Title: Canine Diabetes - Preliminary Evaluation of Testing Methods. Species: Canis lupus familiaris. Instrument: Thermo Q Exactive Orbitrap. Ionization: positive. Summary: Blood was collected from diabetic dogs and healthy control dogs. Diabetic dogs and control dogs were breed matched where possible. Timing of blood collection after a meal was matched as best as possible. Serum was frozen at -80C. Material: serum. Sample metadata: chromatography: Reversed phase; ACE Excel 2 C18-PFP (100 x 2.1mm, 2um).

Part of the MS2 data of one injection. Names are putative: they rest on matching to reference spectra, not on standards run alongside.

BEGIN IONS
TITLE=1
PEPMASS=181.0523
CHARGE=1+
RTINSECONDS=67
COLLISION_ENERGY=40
69.0337 100 C4H5O+ (C2H8O3S lost)
133.0315 13 C5H9O2S+ (CH4O2 lost)
61.0286 12 C2H5O2+ (C4H8O2S lost)
163.0422 11 C6H11O3S+ (H2O lost)
87.0262 8 C4H7S+ (C2H6O4 lost)
65.0059 8 CH5OS+ (C5H8O3 lost)
81.0335 6 C5H5O+ (CH8O3S lost)
75.0263 6 C3H7S+ (C3H6O4 lost)
71.0492 5 C4H7O+ (C2H6O3S lost)
57.0337 5 C3H5O+ (C3H8O3S lost)
55.0182 5 C3H3O+ (C3H10O3S lost)
103.0211 5 C4H7OS+ (C2H6O3 lost)
53.0390 4 C4H5+ (C2H8O4S lost)
111.9682 4
84.9597 4
129.9793 2
61.0111 2
181.0538 2 C6H13O4S+ (precursor)
77.0058 1
71.0131 1
70.0368 1
91.0214 1
END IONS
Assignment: C6H13O4S+; most likely C6H12O4S as [M+H]+. No structure assigned. Confidence 0.75.
Possible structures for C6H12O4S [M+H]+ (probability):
0.12 C[S+]([O-])C=CC(O)C(O)CO (in silico)
0.88 not listed

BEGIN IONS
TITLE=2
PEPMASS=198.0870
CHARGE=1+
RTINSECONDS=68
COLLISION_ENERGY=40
110.0711 100 C5H8N3+ histidine immonium
156.0775 20 C6H10N3O2+ (C2H2O lost)
95.0602 17 C5H7N2+ (C3H5NO3 lost)
174.9850 9
83.0603 7 C4H7N2+ (C4H5NO3 lost)
152.0819 7 C7H10N3O+ (CH2O2 lost)
124.0873 6
85.0285 5
198.0865 5 C8H12N3O3+ (precursor)
119.0204 4
120.8367 4
END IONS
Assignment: Putatively N-Acetylhistidine (C8H11N3O3, [M+H]+): CC(=O)NC(Cc1cnc[nH]1)C(=O)O

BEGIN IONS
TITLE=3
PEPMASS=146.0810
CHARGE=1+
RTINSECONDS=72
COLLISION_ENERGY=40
88.0393 100 C3H6NO2+ (C3H6O lost)
56.9651 69
74.0237 30 C2H4NO2+ (C4H8O lost)
82.0651 13 C5H8N+ (CH2O2 + H2O lost)
119.0016 11
84.9594 10
70.0652 7 C4H8N+ (C2H4O3 lost)
93.0365 7
128.0706 6 C6H10NO2+ (H2O lost)
128.9857 6
55.0546 6 C4H7+ (C2H5NO3 lost)
84.0446 6 C4H6NO+ (C2H6O2 lost)
100.9910 5
86.0600 3
110.9754 3
99.0444 3
146.0809 3 C6H12NO3+ (precursor)
111.0442 2
72.9371 2
100.0756 2
110.0600 2
128.0198 2
END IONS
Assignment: The ion is C6H12NO3+. Confidence 0.97.

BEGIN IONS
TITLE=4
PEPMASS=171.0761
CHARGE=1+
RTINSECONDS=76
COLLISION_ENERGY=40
84.0443 100 C4H6NO+ (C3H5NO2 lost)
144.0652 95 C6H10NO3+ (HCN lost)
84.9597 64
116.0705 48 C5H10NO2+ (C2HNO lost)
130.0499 48 C5H8NO3+ (C2H3N lost)
125.0713 46 C6H9N2O+ (CH2O2 lost)
107.0604 22 C6H7N2+ (CH2O2 + H2O lost)
148.9769 22
72.0445 19 C3H6NO+ (C4H5NO2 lost)
102.9704 19
89.0708 17 C3H9N2O+ (C4H2O2 lost)
56.9651 15
116.9663 13
68.0495 12 C4H6N+ (C3H5NO3 lost)
83.0854 8 C6H11+ (CN2O3 lost)
153.0137 7
86.0600 7 C4H8NO+ (C3H3NO2 lost)
146.9965 7
142.9809 6
125.9614 6
56.0499 5 C3H6N+ (C4H5NO3 lost)
71.9295 5
END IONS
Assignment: The ion is C7H11N2O3+. Likely class: Carboxylic acids and derivatives. Confidence 0.91.

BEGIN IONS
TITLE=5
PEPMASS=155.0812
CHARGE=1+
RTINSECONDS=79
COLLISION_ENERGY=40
155.0811 100 C7H11N2O2+ (precursor)
110.0839 27
109.0758 24 C6H9N2+ (CH2O2 lost)
90.9476 7
72.9371 6
137.0711 4 C7H9N2O+ (H2O lost)
99.0032 4
56.9650 2
111.0914 2 C6H11N2+ (CO2 lost)
108.9580 2
97.0077 1
113.9638 1
68.0496 1 C4H6N+ (C3H5NO2 lost)
95.0601 1 C5H7N2+ (C2H4O2 lost)
81.0696 1
131.9742 1
141.9690 1
125.9617 1
END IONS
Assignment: The ion is C7H11N2O2+. Confidence 1.00.

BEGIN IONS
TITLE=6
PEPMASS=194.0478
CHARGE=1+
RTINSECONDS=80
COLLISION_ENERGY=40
84.0443 100 C4H6NO+ (C2H6O3S lost)
130.0496 61 C5H8NO3+ (CH4OS lost)
74.0237 18 C2H4NO2+ (C4H8O2S lost)
56.0497 17 C3H6N+ (C3H6O4S lost)
56.9651 6
84.9598 6
102.0549 4 C4H8NO2+ (C2H4O2S lost)
102.9702 4
142.9775 3
81.9102 3
END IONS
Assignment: C6H12NO4S+; most likely C6H11NO4S as [M+H]+. No structure assigned. Likely class: Carboxylic acids and derivatives. Confidence 0.96.

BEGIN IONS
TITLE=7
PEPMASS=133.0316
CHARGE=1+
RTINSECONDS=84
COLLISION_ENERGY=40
87.0263 100 C4H7S+ (CH2O2 lost)
61.0109 76 C2H5S+ (C3H4O2 lost)
133.0315 38 C5H9O2S+ (precursor)
58.9952 13 C2H3S+ (C3H6O2 lost)
85.0284 11 C4H5O2+ (CH4S lost)
85.0105 9 C4H5S+ (CH4O2 lost)
57.0337 7 C3H5O+ (C2H4OS lost)
105.0002 5 C3H5O2S+ (C2H4 lost)
72.0030 5
53.0388 4 C4H5+ (CH4O2S lost)
105.0368 3
74.9901 3
88.0295 3
77.0053 2
75.0263 2
91.0210 2
END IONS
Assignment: The ion is C5H9O2S+. Likely class: Lactones. Confidence 1.00.

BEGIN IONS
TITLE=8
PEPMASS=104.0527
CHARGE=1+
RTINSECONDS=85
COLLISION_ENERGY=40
61.0109 100 C2H5S+ (C2H5N lost)
56.0498 36 C3H6N+ (CH4S lost)
84.9596 5
56.9651 3
58.0656 2
62.0143 2
60.0447 1
57.0532 1
END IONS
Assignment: The ion is C4H10NS+. May be an in-source fragment. Confidence 1.00.

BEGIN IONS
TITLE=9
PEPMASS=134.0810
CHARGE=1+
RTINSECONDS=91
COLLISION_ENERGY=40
72.0808 100 C4H10N+ (CH2O3 lost)
134.0811 62 C5H12NO3+ (precursor)
60.0447 12 C2H6NO+ (C3H6O2 lost)
61.0526 11
116.0705 5 C5H10NO2+ (H2O lost)
73.0843 3
88.0757 1
END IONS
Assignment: The ion is C5H12NO3+. Confidence 1.00.

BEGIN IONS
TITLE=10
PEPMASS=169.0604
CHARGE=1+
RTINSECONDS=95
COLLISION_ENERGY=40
123.0554 100 C6H7N2O+ (CH2O2 lost)
106.0287 61 C6H4NO+ (CH5NO2 lost)
124.0390 29 C6H6NO2+ (CH3NO lost)
80.0496 28 C5H6N+ (C2H3NO3 lost)
152.0336 25 C7H6NO3+ (NH3 lost)
78.0336 15 C5H4N+ (C2H5NO3 lost)
96.0443 14 C5H6NO+ (C2H3NO2 lost)
108.0445 12 C6H6NO+ (CH3NO2 lost)
169.0606 7 C7H9N2O3+ (precursor)
116.9658 4
84.9598 3
128.0192 2
56.9651 2
107.0319 2
117.9668 2
137.9467 2
74.9377 2
END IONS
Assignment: C7H9N2O3+; most likely C7H8N2O3 as [M+H]+. No structure assigned. Confidence 0.96.

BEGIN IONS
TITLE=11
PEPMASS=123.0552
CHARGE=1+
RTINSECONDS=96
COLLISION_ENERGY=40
123.0554 100 C6H7N2O+ (precursor)
80.0496 31 C5H6N+ (HNCO lost)
96.0444 8 C5H6NO+ (HCN lost)
79.0417 2
81.0446 2 C4H5N2+ (C2H2O lost)
106.0286 2 C6H4NO+ (NH3 lost)
88.0231 1
53.0390 1
56.9651 1
END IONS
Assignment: The ion is C6H7N2O+. Confidence 1.00.

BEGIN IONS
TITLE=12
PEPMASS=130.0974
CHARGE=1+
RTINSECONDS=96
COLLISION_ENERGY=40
70.0652 100 C4H8N+ (CH4N2O lost)
84.9597 19
97.0077 12
112.0869 12 C5H10N3+ (H2O lost)
56.9651 5
102.9701 5
130.0975 3 C5H12N3O+ (precursor)
71.0685 3
88.9527 3
120.9809 3
85.0285 2
71.0492 2
57.0339 2
125.9610 2
55.0546 2
120.0235 1
74.0236 1
END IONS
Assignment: The ion is C5H12N3O+. Confidence 0.91.

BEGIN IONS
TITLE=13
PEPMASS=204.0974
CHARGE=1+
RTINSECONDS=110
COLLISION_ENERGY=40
132.0654 100 C5H10NO3+ (C2H4N2O lost)
86.0600 69 C4H8NO+ (C3H6N2O3 lost)
68.0496 35 C4H6N+ (C3H8N2O4 lost)
114.0547 9 C5H8NO2+ (C2H6N2O2 lost)
133.0694 3
87.0635 2
70.0651 1
END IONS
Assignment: The ion is C7H14N3O4+. Confidence 0.97.

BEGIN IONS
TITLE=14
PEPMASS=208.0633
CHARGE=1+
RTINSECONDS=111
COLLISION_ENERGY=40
98.0601 100 C5H8NO+ (C2H6O3S lost)
144.0648 86 C6H10NO3+ (CH4OS lost)
84.9597 17
56.0499 12 C3H6N+ (C4H8O4S lost)
68.0494 10 C4H6N+ (C3H8O4S lost)
74.0235 10 C2H4NO2+ (C5H10O2S lost)
END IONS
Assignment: C7H14NO4S+; most likely C7H13NO4S as [M+H]+. No structure assigned. Confidence 0.94.
Possible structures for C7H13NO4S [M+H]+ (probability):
0.43 N-Acetylmethionine sulfoxide, CC(=O)NC(CCS(C)=O)C(=O)O
0.57 not listed

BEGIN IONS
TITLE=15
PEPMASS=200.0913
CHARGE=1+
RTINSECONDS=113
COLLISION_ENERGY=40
70.0652 100 C4H8N+ (C5H6O4 lost)
116.0704 38 C5H10NO2+ (C4H4O2 lost)
85.0284 8 C4H5O2+ (C5H9NO2 lost)
200.0919 7 C9H14NO4+ (precursor)
137.0947 5
154.0864 5 C8H12NO2+ (CH2O2 lost)
71.0684 3
57.0337 3
131.9742 2
149.9850 2
155.9744 2
132.9590 2
176.9817 1
END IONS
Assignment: C9H14NO4+; most likely C9H13NO4 as [M+H]+. No structure assigned. Confidence 0.98.
Possible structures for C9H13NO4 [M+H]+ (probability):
0.18 1-(4-oxobutanoyl)pyrrolidine-2-carboxylic acid, O=CCCC(=O)N1CCCC1C(=O)O
0.03 1-(3-oxobutanoyl)pyrrolidine-2-carboxylic acid, CC(=O)CC(=O)N1CCCC1C(=O)O (in silico)
0.79 not listed

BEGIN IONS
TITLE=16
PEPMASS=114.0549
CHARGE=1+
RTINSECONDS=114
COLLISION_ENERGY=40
86.0602 100 C4H8NO+ (CO lost)
72.0445 30 C3H6NO+ (C2H2O lost)
72.9372 19
55.0182 14 C3H3O+ (C2H5NO lost)
90.9476 12
114.0547 11 C5H8NO2+ (precursor)
56.9650 9
60.0448 6 C2H6NO+ (C3H2O lost)
108.9581 6
69.0701 5
68.0496 4 C4H6N+ (CH2O2 lost)
69.0337 4
67.0543 4
91.0573 2
55.9346 2
97.0650 1
87.0630 1
96.0444 1
71.0492 1
END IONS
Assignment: The ion is C5H8NO2+. Confidence 1.00.

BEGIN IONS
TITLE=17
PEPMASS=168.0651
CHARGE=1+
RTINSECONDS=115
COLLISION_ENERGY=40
150.0547 100 C8H8NO2+ (H2O lost)
94.0651 20 C6H8N+ (C2H2O3 lost)
122.0600 13 C7H8NO+ (CH2O2 lost)
84.9597 9
67.0544 7 C5H7+ (C3H3NO3 lost)
168.0656 7 C8H10NO3+ (precursor)
106.0654 6 C7H8N+ (CH2O3 lost)
151.0585 5
116.9661 2
102.9701 2
53.0389 2
79.0540 1
END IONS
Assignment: C8H10NO3+; most likely C8H9NO3 as [M+H]+. No structure assigned. Confidence 1.00.
Possible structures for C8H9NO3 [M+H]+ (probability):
0.15 Pyridoxal, Cc1ncc(CO)c(C=O)c1O
0.85 not listed

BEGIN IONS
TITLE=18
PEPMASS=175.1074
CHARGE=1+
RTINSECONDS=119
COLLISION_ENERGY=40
72.0808 100 C4H10N+ (C3H5NO3 lost)
125.0022 21
55.0546 18 C4H7+ (C3H8N2O3 lost)
97.0077 9
92.9000 8
56.9650 3
151.9378 3
78.9969 2
124.8929 2
128.9490 2
END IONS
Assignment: C7H15N2O3+; most likely C7H14N2O3 as [M+H]+. No structure assigned. Confidence 0.96.
Possible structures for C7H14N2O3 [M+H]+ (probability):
0.07 Gly-Val, CC(C)C(NC(=O)CN)C(=O)O
0.06 val-gly, CC(C)C(N)C(=O)NCC(=O)O
0.87 not listed

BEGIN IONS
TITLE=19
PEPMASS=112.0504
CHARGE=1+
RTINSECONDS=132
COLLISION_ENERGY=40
112.0503 100 C4H6N3O+ (precursor)
95.0241 19 C4H3N2O+ (NH3 lost)
69.0447 5 C3H5N2+ (HNCO lost)
94.0398 2 C4H4N3+ (H2O lost)
56.9651 2
67.0293 1
79.0177 1
END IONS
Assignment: The ion is C4H6N3O+. May be an in-source fragment. Confidence 1.00.

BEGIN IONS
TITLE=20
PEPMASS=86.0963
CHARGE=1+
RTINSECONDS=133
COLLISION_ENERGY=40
69.0700 100 C5H9+ (NH3 lost)
86.0964 67 C5H12N+ (precursor)
57.0576 30
56.0498 11 C3H6N+ (C2H6 lost)
58.0655 10 C3H8N+ (C2H4 lost)
67.0543 3
70.0732 2
END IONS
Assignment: The ion is C5H12N+. Confidence 1.00.
